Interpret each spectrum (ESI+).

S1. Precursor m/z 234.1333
83.049: 4 "C5H7O+ (loss of C5H13NO4)"; 100.112: 6
101.060: 8 "C5H9O2+ (loss of C5H11NO3)"; 105.033: 4 "C7H5O+ (loss of C3H15NO4)"
111.044: 22 "C6H7O2+ (loss of C4H13NO3)"; 155.070: 42 "C8H11O3+ (loss of C2H9NO2)"
163.005: 7; 173.081: 55 "C8H13O4+ (loss of C2H7NO)"
189.021: 13; 193.930: 22
199.097: 8 "C10H15O4+ (loss of H2O + NH3)"; 207.032: 9
217.107: 100 "C10H17O5+ (loss of NH3)"; 218.110: 8
Result: Composition C10H20NO5+; not identified further. Confidence 1.00. Eluted at 134 s.

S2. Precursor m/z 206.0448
57.070: 3; 73.065: 5
85.028: 7 "C4H5O2+ (loss of C6H3NO2)"; 99.008: 5 "C4H3O3+ (loss of C6H5NO)"
128.950: 3; 145.930: 5
149.023: 17 "C8H5O3+ (loss of C2H3NO)"; 150.026: 3
163.940: 4; 178.050: 27 "C9H8NO3+ (loss of CO)"
188.034: 4 "C10H6NO3+ (loss of H2O)"; 188.071: 2
188.880: 3; 206.045: 100 "C10H8NO4+ (precursor)"
Result: C10H8NO4+; most likely C10H7NO4 as [M+H]+. No structure assigned. Confidence 0.93. Eluted at 129 s.

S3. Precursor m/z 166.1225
73.065: 3; 84.960: 12
103.054: 3; 120.081: 100 "C8H10N+ (loss of C2H6O)"
121.084: 7; 131.049: 3
166.122: 10 "C10H16NO+ (precursor)"
Result: Composition C10H16NO+; not identified further. Confidence 1.00. Eluted at 117 s.

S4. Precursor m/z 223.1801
65.039: 4 "C5H5+ (loss of C8H18N2O)"; 67.054: 42 "C5H7+ (loss of C8H16N2O)"
95.049: 72 "C6H7O+ (loss of C7H16N2)"; 96.052: 3
129.138: 100 "C7H17N2+ (loss of C6H6O)"; 130.142: 5
149.023: 49; 150.026: 4
166.122: 4; 177.054: 4
223.180: 9 "C13H23N2O+ (precursor)"
Result: C13H23N2O+; most likely C13H22N2O as [M+H]+. No structure assigned. Confidence 0.99. Eluted at 154 s.
Candidates for C13H22N2O [M+H]+, with the chance of each: Nigragillin, CC=CC=CC(=O)N1CC(C)N(C)CC1C, p=28%; 1-(2,4,6-trimethylpiperazin-1-yl)hexa-2,4-dien-1-one, CC=CC=CC(=O)N1C(C)CN(C)CC1C, p=10%; none of these, p=62%

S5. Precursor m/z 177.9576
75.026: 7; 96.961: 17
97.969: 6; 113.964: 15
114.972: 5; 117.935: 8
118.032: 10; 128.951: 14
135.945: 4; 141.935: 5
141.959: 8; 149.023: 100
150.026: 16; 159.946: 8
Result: Unknown. Eluted at 123 s.

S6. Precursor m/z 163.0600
57.070: 21 "C4H9+ (loss of C2H2O5)"; 61.029: 32 "C2H5O2+ (loss of C4H6O3)"
69.033: 37 "C4H5O+ (loss of C2H6O4)"; 73.028: 15 "C3H5O2+ (loss of C3H6O3)"
84.960: 29; 85.028: 100 "C4H5O2+ (loss of C2H6O3)"
89.060: 27 "C4H9O2+ (loss of C2H2O3)"; 97.028: 17 "C5H5O2+ (loss of CH6O3)"
101.964: 20; 105.033: 63
121.064: 37; 127.039: 19 "C6H7O3+ (loss of 2 H2O)"
145.065: 30; 163.059: 14 "C6H11O5+ (precursor)"
Result: Composition C6H11O5+; not identified further. Confidence 1.00. Eluted at 109 s.

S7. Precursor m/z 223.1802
65.039: 4; 67.054: 41 "C5H7+ (loss of C8H16N2O)"
95.049: 71 "C6H7O+ (loss of C7H16N2)"; 96.052: 3
129.138: 100 "C7H17N2+ (loss of C6H6O)"; 130.142: 5
149.023: 24; 166.122: 5 "C10H16NO+ (loss of C3H7N)"
177.054: 2; 223.180: 9 "C13H23N2O+ (precursor)"
Result: C13H23N2O+; most likely C13H22N2O as [M+H]+. No structure assigned. Confidence 0.99. Eluted at 144 s.
Candidates for C13H22N2O [M+H]+, with the chance of each: Nigragillin, CC=CC=CC(=O)N1CC(C)N(C)CC1C, p=28%; 1-(2,4,6-trimethylpiperazin-1-yl)hexa-2,4-dien-1-one, CC=CC=CC(=O)N1C(C)CN(C)CC1C, p=10%; none of these, p=62%

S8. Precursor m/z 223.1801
65.039: 4; 67.054: 41 "C5H7+ (loss of C8H16N2O)"
95.049: 74 "C6H7O+ (loss of C7H16N2)"; 96.052: 4
129.138: 100 "C7H17N2+ (loss of C6H6O)"; 130.142: 5
149.023: 5; 166.122: 4
223.180: 8 "C13H23N2O+ (precursor)"
Result: C13H23N2O+; most likely C13H22N2O as [M+H]+. No structure assigned. Confidence 0.99. Eluted at 133 s.
Candidates for C13H22N2O [M+H]+, with the chance of each: Nigragillin, CC=CC=CC(=O)N1CC(C)N(C)CC1C, p=28%; 1-(2,4,6-trimethylpiperazin-1-yl)hexa-2,4-dien-1-one, CC=CC=CC(=O)N1C(C)CN(C)CC1C, p=10%; none of these, p=62%

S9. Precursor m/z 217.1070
69.070: 16 "C5H9+ (loss of C5H8O5)"; 83.049: 24 "C5H7O+ (loss of C5H10O4)"
89.059: 7 "C4H9O2+ (loss of C6H8O3)"; 96.961: 6
101.060: 8 "C5H9O2+ (loss of C5H8O3)"; 111.044: 52 "C6H7O2+ (loss of C4H10O3)"
111.117: 8 "C8H15+ (loss of C2H2O5)"; 135.926: 14
155.070: 100 "C8H11O3+ (loss of C2H6O2)"; 156.074: 6
173.081: 87 "C8H13O4+ (loss of C2H4O)"; 174.084: 8
199.097: 7 "C10H15O4+ (loss of H2O)"; 217.107: 60 "C10H17O5+ (precursor)"
Result: Composition C10H17O5+; not identified further. Confidence 0.99. Eluted at 129 s.

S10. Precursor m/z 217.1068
55.054: 5 "C4H7+ (loss of C6H10O5)"; 69.070: 12 "C5H9+ (loss of C5H8O5)"
83.049: 23 "C5H7O+ (loss of C5H10O4)"; 101.060: 12 "C5H9O2+ (loss of C5H8O3)"
111.044: 43 "C6H7O2+ (loss of C4H10O3)"; 111.117: 8 "C8H15+ (loss of C2H2O5)"
133.929: 5; 135.926: 11
155.070: 100 "C8H11O3+ (loss of C2H6O2)"; 156.073: 5
173.081: 76 "C8H13O4+ (loss of C2H4O)"; 174.084: 5
199.096: 8 "C10H15O4+ (loss of H2O)"; 217.106: 55 "C10H17O5+ (precursor)"
Result: Composition C10H17O5+; not identified further. Confidence 0.99. Eluted at 140 s.

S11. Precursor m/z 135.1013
73.065: 100 "C4H9O+ (loss of C2H6O2)"; 74.068: 5
89.060: 22 "C4H9O2+ (loss of C2H6O)"; 107.049: 4
118.032: 2
Result: Composition C6H15O3+; not identified further. Class: Organooxygen compounds. Confidence 1.00. Eluted at 119 s.

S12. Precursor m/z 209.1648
65.039: 5 "C5H5+ (loss of C7H16N2O)"; 67.054: 60 "C5H7+ (loss of C7H14N2O)"
68.058: 2; 95.049: 100 "C6H7O+ (loss of C6H14N2)"
96.052: 4; 115.123: 99 "C6H15N2+ (loss of C6H6O)"
116.126: 5; 129.018: 2
152.107: 2; 209.165: 11 "C12H21N2O+ (precursor)"
Result: C12H21N2O+; most likely C12H20N2O as [M+H]+. No structure assigned. Confidence 0.99. Eluted at 125 s.
Candidates for C12H20N2O [M+H]+, with the chance of each: 1-(2,6-dimethylpiperazin-1-yl)hexa-2,4-dien-1-one, CC=CC=CC(=O)N1C(C)CNCC1C, p=14%; 1-[(2R,5S)-2,5-dimethylpiperazin-1-yl]hexa-2,4-dien-1-one, CC=CC=CC(=O)N1CC(C)NCC1C, p=11%; 1-(3,5-dimethylpiperazin-1-yl)hexa-2,4-dien-1-one, CC=CC=CC(=O)N1CC(C)NC(C)C1, p=4%; none of these, p=71%

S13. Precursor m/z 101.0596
55.054: 100 "C4H7+ (loss of CH2O2)"; 56.965: 58
58.065: 12; 59.049: 25 "C3H7O+ (loss of C2H2O)"
59.060: 11; 61.007: 16
70.013: 30; 74.060: 6
74.096: 24; 79.018: 7
83.049: 84 "C5H7O+ (loss of H2O)"; 83.085: 21
89.002: 6; 101.060: 40 "C5H9O2+ (precursor)"
Result: Composition C5H9O2+; not identified further. Possibly formed in the source. Confidence 1.00. Eluted at 148 s.

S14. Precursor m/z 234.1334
83.049: 7 "C5H7O+ (loss of C5H13NO4)"; 100.112: 9
101.060: 8 "C5H9O2+ (loss of C5H11NO3)"; 111.044: 24 "C6H7O2+ (loss of C4H13NO3)"
144.995: 5; 155.070: 43 "C8H11O3+ (loss of C2H9NO2)"
163.005: 10; 173.081: 62 "C8H13O4+ (loss of C2H7NO)"
189.020: 18; 193.930: 6
199.096: 8 "C10H15O4+ (loss of H2O + NH3)"; 207.031: 8
217.107: 100 "C10H17O5+ (loss of NH3)"; 218.110: 11
Result: Composition C10H20NO5+; not identified further. Confidence 1.00. Eluted at 167 s.

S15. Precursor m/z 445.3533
67.054: 20 "C5H7+"; 95.049: 37 "C6H7O+"
129.139: 100 "C7H17N2+"; 130.142: 3
166.123: 4; 223.180: 78 "C13H23N2O+"
224.184: 4
Result: Composition C26H45N4O2+; not identified further. Confidence 0.98. Eluted at 124 s.

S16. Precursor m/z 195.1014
81.033: 98 "C5H5O+ (loss of C6H10O2)"; 85.945: 13
89.060: 23; 108.961: 10
109.028: 27 "C6H5O2+ (loss of C5H10O)"; 109.958: 17
113.940: 26; 126.972: 13
131.951: 11; 135.044: 15 "C8H7O2+ (loss of C3H8O)"
135.926: 24; 154.967: 14
163.075: 100 "C10H11O2+ (loss of CH4O)"; 177.091: 31 "C11H13O2+ (loss of H2O)"
Result: C11H15O3+; most likely C11H14O3 as [M+H]+. No structure assigned. Confidence 0.91. Eluted at 142 s.

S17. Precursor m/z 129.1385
55.054: 10 "C4H7+ (loss of C3H10N2)"; 69.070: 9 "C5H9+ (loss of C2H8N2)"
71.049: 6; 72.081: 19 "C4H10N+ (loss of C3H7N)"
83.049: 4; 83.085: 12 "C6H11+ (loss of CH6N2)"
84.044: 5; 84.081: 9 "C5H10N+ (loss of C2H7N)"
88.075: 5; 88.112: 2 "C5H14N+ (loss of C2H3N)"
92.900: 4; 111.080: 5
127.123: 6; 129.138: 100 "C7H17N2+ (precursor)"
Result: C7H17N2+; most likely C7H16N2 as [M+H]+. No structure assigned. Confidence 0.97. Eluted at 134 s.

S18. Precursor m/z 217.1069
55.054: 4 "C4H7+ (loss of C6H10O5)"; 69.070: 12 "C5H9+ (loss of C5H8O5)"
83.049: 24 "C5H7O+ (loss of C5H10O4)"; 89.059: 6 "C4H9O2+ (loss of C6H8O3)"
101.060: 12 "C5H9O2+ (loss of C5H8O3)"; 111.044: 52 "C6H7O2+ (loss of C4H10O3)"
111.116: 5 "C8H15+ (loss of C2H2O5)"; 135.926: 4
155.070: 100 "C8H11O3+ (loss of C2H6O2)"; 156.073: 7
173.081: 86 "C8H13O4+ (loss of C2H4O)"; 174.084: 5
199.096: 7 "C10H15O4+ (loss of H2O)"; 217.106: 63 "C10H17O5+ (precursor)"
Result: Composition C10H17O5+; not identified further. Confidence 0.99. Eluted at 150 s.

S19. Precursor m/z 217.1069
55.054: 5 "C4H7+ (loss of C6H10O5)"; 69.070: 16 "C5H9+ (loss of C5H8O5)"
83.049: 23 "C5H7O+ (loss of C5H10O4)"; 89.059: 5 "C4H9O2+ (loss of C6H8O3)"
101.060: 10 "C5H9O2+ (loss of C5H8O3)"; 111.044: 44 "C6H7O2+ (loss of C4H10O3)"
111.117: 6 "C8H15+ (loss of C2H2O5)"; 129.069: 4
155.070: 100 "C8H11O3+ (loss of C2H6O2)"; 156.073: 5
173.081: 77 "C8H13O4+ (loss of C2H4O)"; 174.084: 4
199.096: 6 "C10H15O4+ (loss of H2O)"; 217.106: 57 "C10H17O5+ (precursor)"
Result: Composition C10H17O5+; not identified further. Confidence 0.99. Eluted at 171 s.

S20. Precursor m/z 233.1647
74.060: 8 "C3H8NO+ (loss of C11H13N)"; 85.028: 17
105.033: 100 "C7H5O+ (loss of C7H16N2)"; 106.037: 6
111.044: 7; 127.122: 6 "C7H15N2+ (loss of C7H6O)"
155.070: 12; 173.081: 18
176.107: 14 "C11H14NO+ (loss of C3H7N)"; 191.934: 5
194.941: 11; 215.912: 5
217.107: 35; 233.165: 49 "C14H21N2O+ (precursor)"
Result: C14H21N2O+; most likely C14H20N2O as [M+H]+. No structure assigned. Class: Benzene and substituted derivatives. Confidence 0.97. Eluted at 111 s.

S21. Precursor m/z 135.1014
73.065: 100 "C4H9O+ (loss of C2H6O2)"; 74.068: 4
89.060: 22 "C4H9O2+ (loss of C2H6O)"; 118.032: 4
Result: Composition C6H15O3+; not identified further. Class: Organooxygen compounds. Confidence 1.00. Eluted at 161 s.

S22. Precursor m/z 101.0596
55.055: 100 "C4H7+ (loss of CH2O2)"; 56.965: 76
58.065: 13; 59.049: 36 "C3H7O+ (loss of C2H2O)"
59.060: 7; 61.007: 18
70.013: 29; 74.060: 8
74.096: 26; 79.996: 13
83.049: 92 "C5H7O+ (loss of H2O)"; 83.085: 30
89.002: 13; 101.060: 52 "C5H9O2+ (precursor)"
Result: Composition C5H9O2+; not identified further. Possibly formed in the source. Confidence 1.00. Eluted at 159 s.

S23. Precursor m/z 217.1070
55.054: 5 "C4H7+ (loss of C6H10O5)"; 69.070: 13 "C5H9+ (loss of C5H8O5)"
83.049: 17 "C5H7O+ (loss of C5H10O4)"; 101.060: 8 "C5H9O2+ (loss of C5H8O3)"
111.044: 38 "C6H7O2+ (loss of C4H10O3)"; 111.117: 9 "C8H15+ (loss of C2H2O5)"
155.070: 79 "C8H11O3+ (loss of C2H6O2)"; 156.073: 5
170.914: 25; 173.081: 82 "C8H13O4+ (loss of C2H4O)"
174.085: 5; 198.909: 6
199.097: 11 "C10H15O4+ (loss of H2O)"; 217.106: 100 "C10H17O5+ (precursor)"
Result: Composition C10H17O5+; not identified further. Confidence 0.99. Eluted at 119 s.

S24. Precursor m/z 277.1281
105.018: 2 "C3H5O4+ (loss of C9H16O3)"; 111.008: 5 "C5H3O3+ (loss of C7H18O4)"
115.039: 25 "C5H7O3+ (loss of C7H14O4)"; 129.018: 24 "C5H5O4+ (loss of C7H16O3)"
133.050: 7 "C5H9O4+ (loss of C7H12O3)"; 139.003: 4
157.049: 100 "C7H9O4+ (loss of C5H12O3)"; 158.053: 4
195.929: 2
Result: C12H20O7, seen as [M+H]+. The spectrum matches Triethyl citrate, C(=O)(CC(O)(CC(=O)OCC)C(=O)OCC)OCC (MSI level 2). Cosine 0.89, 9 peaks. Eluted at 129 s.

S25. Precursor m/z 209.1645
59.049: 9 "C3H7O+ (loss of C9H14N2)"; 65.039: 4 "C5H5+ (loss of C7H16N2O)"
67.054: 58 "C5H7+ (loss of C7H14N2O)"; 84.960: 7
95.049: 94 "C6H7O+ (loss of C6H14N2)"; 111.007: 5
115.123: 100 "C6H15N2+ (loss of C6H6O)"; 121.065: 2
129.018: 10; 139.003: 3
149.060: 5; 177.054: 9
191.070: 3; 209.165: 7 "C12H21N2O+ (precursor)"
Result: C12H21N2O+; most likely C12H20N2O as [M+H]+. No structure assigned. Confidence 0.99. Eluted at 135 s.
Candidates for C12H20N2O [M+H]+, with the chance of each: 1-(2,6-dimethylpiperazin-1-yl)hexa-2,4-dien-1-one, CC=CC=CC(=O)N1C(C)CNCC1C, p=14%; 1-[(2R,5S)-2,5-dimethylpiperazin-1-yl]hexa-2,4-dien-1-one, CC=CC=CC(=O)N1CC(C)NCC1C, p=11%; 1-(3,5-dimethylpiperazin-1-yl)hexa-2,4-dien-1-one, CC=CC=CC(=O)N1CC(C)NC(C)C1, p=4%; none of these, p=71%

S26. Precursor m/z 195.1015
81.033: 94 "C5H5O+ (loss of C6H10O2)"; 83.930: 12
89.060: 23; 108.962: 13
109.028: 23 "C6H5O2+ (loss of C5H10O)"; 109.958: 18
113.940: 28; 113.964: 11
126.972: 19; 135.044: 15 "C8H7O2+ (loss of C3H8O)"
154.967: 16; 163.039: 13
163.075: 100 "C10H11O2+ (loss of CH4O)"; 177.091: 34 "C11H13O2+ (loss of H2O)"
Result: C11H15O3+; most likely C11H14O3 as [M+H]+. No structure assigned. Confidence 0.92. Eluted at 163 s.

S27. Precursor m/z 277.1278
87.007: 2 "C3H3O3+ (loss of C9H18O4)"; 105.018: 4 "C3H5O4+ (loss of C9H16O3)"
111.007: 4 "C5H3O3+ (loss of C7H18O4)"; 115.039: 28 "C5H7O3+ (loss of C7H14O4)"
129.018: 20 "C5H5O4+ (loss of C7H16O3)"; 133.049: 6 "C5H9O4+ (loss of C7H12O3)"
139.002: 4; 157.049: 100 "C7H9O4+ (loss of C5H12O3)"
158.052: 2; 195.912: 2
213.923: 4
Result: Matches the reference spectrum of Triethyl citrate. Formula C12H20O7, ion [M+H]+, structure CCOC(=O)CC(O)(CC(=O)OCC)C(=O)OCC. Class: Carboxylic acids and derivatives. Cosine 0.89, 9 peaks. Eluted at 139 s.

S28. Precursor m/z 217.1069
55.054: 4 "C4H7+ (loss of C6H10O5)"; 69.070: 16 "C5H9+ (loss of C5H8O5)"
83.049: 23 "C5H7O+ (loss of C5H10O4)"; 89.059: 5 "C4H9O2+ (loss of C6H8O3)"
96.961: 3; 101.060: 13 "C5H9O2+ (loss of C5H8O3)"
111.044: 48 "C6H7O2+ (loss of C4H10O3)"; 111.117: 9 "C8H15+ (loss of C2H2O5)"
155.070: 100 "C8H11O3+ (loss of C2H6O2)"; 156.073: 5
173.081: 81 "C8H13O4+ (loss of C2H4O)"; 174.084: 6
199.096: 8 "C10H15O4+ (loss of H2O)"; 217.107: 57 "C10H17O5+ (precursor)"
Result: Composition C10H17O5+; not identified further. Confidence 0.99. Eluted at 160 s.

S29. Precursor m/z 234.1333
100.112: 9; 101.060: 3
111.044: 24 "C6H7O2+ (loss of C4H13NO3)"; 119.049: 24 "C8H7O+ (loss of C2H13NO4)"
155.070: 39 "C8H11O3+ (loss of C2H9NO2)"; 163.004: 4
170.996: 6; 173.081: 54 "C8H13O4+ (loss of C2H7NO)"
189.021: 14; 193.930: 8
199.097: 10 "C10H15O4+ (loss of H2O + NH3)"; 207.032: 5
217.107: 100 "C10H17O5+ (loss of NH3)"; 218.111: 7
Result: Composition C10H20NO5+; not identified further. Confidence 1.00. Eluted at 156 s.

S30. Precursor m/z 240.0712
59.049: 22 "C3H7O+ (loss of C4H7NO7)"; 83.012: 35 "C4H3O2+ (loss of C3H11NO6)"
85.028: 56 "C4H5O2+ (loss of C3H9NO6)"; 99.008: 100 "C4H3O3+ (loss of C3H11NO5)"
99.044: 23 "C5H7O2+ (loss of C2H7NO6)"; 105.033: 70
111.008: 24 "C5H3O3+ (loss of C2H11NO5)"; 113.023: 19 "C5H5O3+ (loss of C2H9NO5)"
115.039: 66 "C5H7O3+ (loss of C2H7NO5)"; 131.034: 45 "C5H7O4+ (loss of C2H7NO4)"
145.049: 30 "C6H9O4+ (loss of CH5NO4)"; 159.029: 30 "C6H7O5+ (loss of CH7NO3)"
159.065: 66; 163.075: 56
Result: Ion formula probably C7H14NO8+. Confidence 0.83. Eluted at 143 s.

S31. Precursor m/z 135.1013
59.049: 2; 72.937: 2
73.065: 100 "C4H9O+ (loss of C2H6O2)"; 74.068: 5
89.060: 22 "C4H9O2+ (loss of C2H6O)"; 117.091: 2
118.031: 3
Result: Composition C6H15O3+; not identified further. Class: Organooxygen compounds. Confidence 1.00. Eluted at 172 s.

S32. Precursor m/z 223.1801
65.039: 3; 67.054: 43 "C5H7+ (loss of C8H16N2O)"
95.049: 75 "C6H7O+ (loss of C7H16N2)"; 96.052: 3
127.123: 2; 129.138: 100 "C7H17N2+ (loss of C6H6O)"
130.142: 6; 166.123: 4
223.180: 10 "C13H23N2O+ (precursor)"
Result: Composition C13H23N2O+; not identified further. Confidence 0.99. Eluted at 122 s.

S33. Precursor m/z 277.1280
111.007: 4 "C5H3O3+ (loss of C7H18O4)"; 115.039: 30 "C5H7O3+ (loss of C7H14O4)"
129.018: 23 "C5H5O4+ (loss of C7H16O3)"; 133.049: 6 "C5H9O4+ (loss of C7H12O3)"
139.003: 4; 157.049: 100 "C7H9O4+ (loss of C5H12O3)"
158.053: 4; 195.912: 2
213.923: 5
Result: Triethyl citrate, C12H20O7, [M+H]+, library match (level 2). SMILES O=C(OCC)C(O)(CC(=O)OCC)CC(=O)OCC. Belongs to Organic acids and derivatives > Carboxylic acids and derivatives. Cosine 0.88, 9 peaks. Eluted at 161 s.

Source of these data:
Organisms in the study include: Aspergillaceae sp., Meruliaceae sp.
Acquired on: Q Exactive Plus
Run details: method: reverse phase LC-MS/MS, Q Exactive Plus; material: surface swab of wetted wood coupon (microbial growth); extract: ethanol swab extract
Title: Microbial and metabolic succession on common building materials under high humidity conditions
Keywords: metabolomics, built environment, wood
